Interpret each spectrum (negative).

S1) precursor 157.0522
130.041 (rel. int. 999)(C7H4N3- (HCN lost))  65.015 (rel. int. 722)(C3HN2- (C5H4N2 lost))  157.052 (rel. int. 719)(precursor)  59.014 (rel. int. 718)  115.030 (rel. int. 258)  41.015 (rel. int. 208)  89.014 (rel. int. 179)  41.930 (rel. int. 140)
Which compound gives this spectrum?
C8H5N4-; most likely C8H6N4 as [M-H]-. No structure assigned. Observed at 19.8 min. Energy setting: 77.
Chance of each structure for C8H6N4 [M-H]-: [3-(cyanoamino)phenyl]cyanamide, N#CNc1cccc(NC#N)c1, p=0.06; [2-(cyanoamino)phenyl]cyanamide, N#CNc1ccccc1NC#N, p=0.06; quinoxaline-2,3-diimine, N=C1N=c2ccccc2=NC1=N, p=0.05; [4-(cyanoamino)phenyl]cyanamide, N#CNc1ccc(NC#N)cc1, p=0.04; other, p=0.79

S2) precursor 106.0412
106.041 (rel. int. 999)(precursor)  41.015 (rel. int. 770)  65.015 (rel. int. 115)(C3HN2- (C2H3N lost))  64.019 (rel. int. 74)(C4H2N- (CH2N2 lost))  64.007 (rel. int. 14)  40.019 (rel. int. 12)  79.030 (rel. int. 12)
Which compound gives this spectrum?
Ion formula C5H4N3-; adduct and structure open. Observed at 19.8 min. Energy setting: 77.

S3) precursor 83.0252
83.025 (rel. int. 999)(precursor)  41.015 (rel. int. 510)  41.999 (rel. int. 207)(CNO- (C2H3N lost))  40.007 (rel. int. 141)  40.019 (rel. int. 128)(C2H2N- (HNCO lost))  68.002 (rel. int. 70)(C2N2O-•)  65.015 (rel. int. 51)(C3HN2- (H2O lost))  65.999 (rel. int. 32)(C3NO- (NH3 lost))
What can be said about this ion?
Ion formula C3H3N2O-; adduct and structure open. Observed at 19.7 min. Energy setting: 77.

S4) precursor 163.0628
121.052 (rel. int. 999)(C5H5N4- (C2H2O lost))  82.042 (rel. int. 385)(C3H4N3- (C4H3NO lost))  41.015 (rel. int. 278)  83.023 (rel. int. 210)  121.042 (rel. int. 201)(C6H5N2O- (CH2N2 lost))
Annotation?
C7H7N4O-; most likely C7H8N4O as [M-H]-. No structure assigned. Observed at 19.7 min. Energy setting: 77.
Chance of each structure for C7H8N4O [M-H]-: 2,5-dimethyl-1H-[1,2,4]triazolo[1,5-a]pyrimidin-7-one, Cc1cc(=O)n2[nH]c(C)nc2n1, p=0.12; 5-methyl-3-(5-methyl-1H-1,2,4-triazol-3-yl)-1,2-oxazole, Cc1nc(-c2cc(C)on2)n[nH]1, p=0.04; other, p=0.84

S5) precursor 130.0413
130.041 (rel. int. 999)(precursor)  65.015 (rel. int. 591)(C3HN2- (C4H3N lost))  64.007 (rel. int. 442)(C3N2-•)  89.015 (rel. int. 228)  88.007 (rel. int. 175)  41.015 (rel. int. 140)  104.034 (rel. int. 100)
What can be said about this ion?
Ion formula C7H4N3-; adduct and structure open. Observed at 19.7 min. Energy setting: 77.

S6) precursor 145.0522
118.041 (rel. int. 999)(C6H4N3- (HCN lost))  145.052 (rel. int. 335)(precursor)  65.015 (rel. int. 120)(C3HN2- (C4H4N2 lost))  77.015 (rel. int. 114)(C4HN2- (C3H4N2 lost))  64.020 (rel. int. 80)(C4H2N- (C3H3N3 lost))  50.004 (rel. int. 62)(C3N- (C4H5N3 lost))  72.006 (rel. int. 45)  129.086 (rel. int. 44)
Identity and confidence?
C7H5N4-; most likely C7H6N4 as [M-H]-. No structure assigned. Observed at 19.7 min. Energy setting: 77.

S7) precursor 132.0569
91.030 (rel. int. 999)(C5H3N2- (C2H3N lost))  67.030 (rel. int. 976)(C3H3N2- (C4H3N lost))  132.057 (rel. int. 885)(precursor)  105.046 (rel. int. 388)(C6H5N2- (HCN lost))  81.046 (rel. int. 318)  65.015 (rel. int. 249)(C3HN2- (C4H5N lost))  50.004 (rel. int. 209)(C3N- (C4H6N2 lost))  40.019 (rel. int. 116)(C2H2N- (C5H4N2 lost))  64.020 (rel. int. 106)(C4H2N- (C3H4N2 lost))  121.111 (rel. int. 98)  56.926 (rel. int. 96)  90.035 (rel. int. 92)(C6H4N- (CH2N2 lost))
Identity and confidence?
Ion formula C7H6N3-; adduct and structure open. Observed at 19.7 min. Energy setting: 77.

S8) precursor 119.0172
119.017 (rel. int. 999)(precursor)  76.970 (rel. int. 531)(CHO2S- (C3H6 lost))  60.975 (rel. int. 116)(CHOS- (C3H6O lost))  59.967 (rel. int. 79)  101.006 (rel. int. 64)(C4H5OS- (H2O lost))  94.981 (rel. int. 40)  92.014 (rel. int. 34)  92.064 (rel. int. 28)  104.053 (rel. int. 24)
What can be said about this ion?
Tentative composition C4H7O2S-. Class: Sulfonyls. Observed at 19.7 min. Energy setting: 77.

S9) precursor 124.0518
41.015 (rel. int. 999)  82.041 (rel. int. 364)(C3H4N3- (C2H2O lost))  82.030 (rel. int. 202)(C4H4NO- (CH2N2 lost))  124.052 (rel. int. 173)(precursor)  41.999 (rel. int. 164)(CNO- (C4H6N2 lost))  66.010 (rel. int. 111)  49.070 (rel. int. 54)
Which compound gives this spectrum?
Ion formula C5H6N3O-; adduct and structure open. Observed at 19.7 min. Energy setting: 77.

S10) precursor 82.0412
41.015 (rel. int. 999)  82.041 (rel. int. 591)(precursor)  40.019 (rel. int. 295)(C2H2N- (CH2N2 lost))  66.010 (rel. int. 234)
What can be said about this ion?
Ion formula C3H4N3-; adduct and structure open. Observed at 19.8 min. Energy setting: 77.

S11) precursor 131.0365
131.036 (rel. int. 999)(precursor)  65.015 (rel. int. 424)(C3HN2- (C3H2N2 lost))  89.015 (rel. int. 365)  64.007 (rel. int. 352)(C3N2-•)  90.010 (rel. int. 340)(C4N3- (C2H3N lost))  104.025 (rel. int. 149)
Annotation?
Ion formula C6H3N4-; adduct and structure open. Class: Organonitrogen compounds. Observed at 19.8 min. Energy setting: 77.

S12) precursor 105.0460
105.046 (rel. int. 999)(precursor)  64.020 (rel. int. 179)(C4H2N- (C2H3N lost))  40.019 (rel. int. 131)(C2H2N- (C4H3N lost))  41.015 (rel. int. 55)  90.922 (rel. int. 40)
Best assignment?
Ion formula C6H5N2-; adduct and structure open. Observed at 19.8 min. Energy setting: 77.

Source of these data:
MS platform: Thermo Orbitrap Exploris 240
Sample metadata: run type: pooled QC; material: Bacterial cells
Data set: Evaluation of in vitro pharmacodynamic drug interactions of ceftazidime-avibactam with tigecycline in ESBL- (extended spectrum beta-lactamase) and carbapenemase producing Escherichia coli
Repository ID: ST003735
